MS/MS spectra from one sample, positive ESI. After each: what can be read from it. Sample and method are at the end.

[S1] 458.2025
mz:131.0307; intensity:2.4 / mz:141.0160; intensity:12.4 / mz:151.0737; intensity:65.2; label:C9H11O2+ / mz:153.0763; intensity:2.8 / mz:159.0266; intensity:3.6 / mz:175.0744; intensity:7.4; label:C11H11O2+ / mz:179.0699; intensity:2.3 / mz:217.0869; intensity:5.5
mz:229.1306; intensity:2.2 / mz:247.0930; intensity:2.7 / mz:247.1325; intensity:36.7; label:C15H19O3+ / mz:248.1367; intensity:7.1 / mz:249.1444; intensity:4.6 / mz:263.1910; intensity:2.4 / mz:265.1442; intensity:100.0; label:C18H19NO+• / mz:266.1484; intensity:11.7
mz:266.1842; intensity:3.3 / mz:267.1492; intensity:2.8 / mz:280.1702; intensity:2.5 / mz:283.0772; intensity:2.2 / mz:286.0406; intensity:3.0 / mz:291.0866; intensity:2.4 / mz:292.0786; intensity:3.3 / mz:327.1179; intensity:2.4
mz:406.1546; intensity:3.7 / mz:414.2903; intensity:3.4 / mz:455.1885; intensity:2.4 / mz:458.2080; intensity:22.0
-> The ion is C21H32NO10+. Likely class: Organooxygen compounds. Eluted at 2.9 min.

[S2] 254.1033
mz:136.0740; intensity:49.8; label:C8H10NO+ (loss of C4H6O4) / mz:137.0795; intensity:5.0 / mz:145.0299; intensity:4.5 / mz:146.9953; intensity:7.2 / mz:152.9847; intensity:7.9 / mz:159.0129; intensity:8.6 / mz:164.0719; intensity:4.3 / mz:165.0512; intensity:8.6
mz:169.1395; intensity:8.3 / mz:177.0544; intensity:9.9; label:C10H9O3+ (loss of C2H7NO2) / mz:178.0586; intensity:5.2 / mz:182.0790; intensity:16.7 / mz:191.0774; intensity:6.3 / mz:192.0380; intensity:7.0 / mz:197.1105; intensity:4.5 / mz:208.0960; intensity:100.0; label:C11H14NO3+ (loss of CH2O2)
mz:209.0597; intensity:11.5 / mz:209.0999; intensity:12.2 / mz:209.1546; intensity:7.7 / mz:220.9394; intensity:5.0 / mz:221.1323; intensity:4.3 / mz:236.0972; intensity:6.3 / mz:238.0885; intensity:5.2 / mz:239.1512; intensity:5.4
mz:243.0205; intensity:7.0 / mz:254.0996; intensity:20.3; label:C12H16NO5+ precursor
-> Ion C12H16NO5+, likely [M+H]+ of C12H15NO5; structure open. Likely class: Carboxylic acids and derivatives. Eluted at 2.1 min.
Candidates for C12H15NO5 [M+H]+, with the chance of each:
- N-Lactoyl-tyrosine (N-Lac-Tyr), CC(O)C(=O)NC(Cc1ccc(O)cc1)C(=O)O, p=21%
- 3-hydroxypropionyl tyrosine, O=C(CCO)NC(Cc1ccc(O)cc1)C(=O)O, p=3%
- something else, p=76%

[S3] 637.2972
mz:186.0766; intensity:0.9 / mz:199.1080; intensity:0.8 / mz:201.1231; intensity:0.7 / mz:204.0904; intensity:1.1 / mz:258.1854; intensity:30.6; label:C17H24NO+ / mz:259.1890; intensity:6.3 / mz:265.1179; intensity:1.5; label:C13H17N2O4+ / mz:434.2185; intensity:5.2; label:C16H36NO12+
mz:435.2196; intensity:1.2 / mz:637.2963; intensity:100.0; label:C31H45N2O12+ precursor
-> Ion C31H45N2O12+, likely [M+H]+ of C31H44N2O12; structure open. Likely class: Morphinans. Eluted at 2.2 min.

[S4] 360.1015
mz:136.0712; intensity:3.6 / mz:149.0695; intensity:27.8; label:C8H9N2O+ / mz:152.0694; intensity:27.6; label:C8H10NO2+ / mz:153.0751; intensity:2.6 / mz:166.0854; intensity:4.9; label:C9H12NO2+ (loss of C8H6N2O2S) / mz:167.0932; intensity:45.9; label:C9H13NO2+• / mz:168.0999; intensity:3.9 / mz:179.0270; intensity:12.8; label:C8H7N2OS+ (loss of C9H11NO3)
mz:180.0196; intensity:2.4 / mz:180.0668; intensity:2.4 / mz:182.0810; intensity:3.1 / mz:184.0959; intensity:14.6; label:C9H14NO3+ (loss of C8H4N2OS) / mz:196.0415; intensity:16.9; label:C9H10NO2S+ (loss of C8H8N2O2) / mz:201.1240; intensity:2.7 / mz:212.0381; intensity:13.4; label:C12H8N2S+• / mz:213.0395; intensity:2.2
mz:214.0531; intensity:99.7; label:C9H12NO3S+ (loss of C8H6N2O) / mz:215.0559; intensity:5.0 / mz:327.1232; intensity:10.1 / mz:358.0875; intensity:26.7 / mz:360.1016; intensity:100.0; label:C17H18N3O4S+ precursor
-> Ion C17H18N3O4S+, likely [M+H]+ of C17H17N3O4S; structure open. Likely class: Benzimidazoles. Eluted at 2.6 min.

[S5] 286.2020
mz:85.0252; intensity:15.1 / mz:86.0284; intensity:0.5 / mz:97.0984; intensity:0.8 / mz:125.0953; intensity:1.2; label:C8H13O+ (loss of C7H15NO3) / mz:144.1008; intensity:0.9; label:C7H14NO2+ (loss of C8H14O2) / mz:227.1279; intensity:12.9; label:C12H19O4+ (loss of C3H9N) / mz:228.1318; intensity:2.0 / mz:286.2019; intensity:100.0; label:C15H28NO4+ precursor
-> C15H27NO4, seen as [M+H]+: CAR 8:1. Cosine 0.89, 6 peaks. Eluted at 2.9 min.

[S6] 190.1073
mz:113.0622; intensity:3.6 / mz:118.0855; intensity:8.3; label:C5H12NO2+ (loss of C3H4O2) / mz:143.8978; intensity:2.3 / mz:144.1008; intensity:100.0; label:C7H14NO2+ (loss of CH2O2) / mz:145.1088; intensity:11.1 / mz:152.0760; intensity:3.0 / mz:154.9433; intensity:2.9 / mz:172.0379; intensity:2.4
mz:172.0942; intensity:12.1
-> The ion is C8H16NO4+. Likely class: Carboxylic acids and derivatives. Eluted at 2.2 min.

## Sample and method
Source: Homo sapiens
Instrument: maXis
Study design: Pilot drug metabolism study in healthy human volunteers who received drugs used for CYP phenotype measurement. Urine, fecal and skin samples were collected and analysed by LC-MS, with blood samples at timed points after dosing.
Clinical group: healthy
Material: urine
Dataset: DrugMetabolism
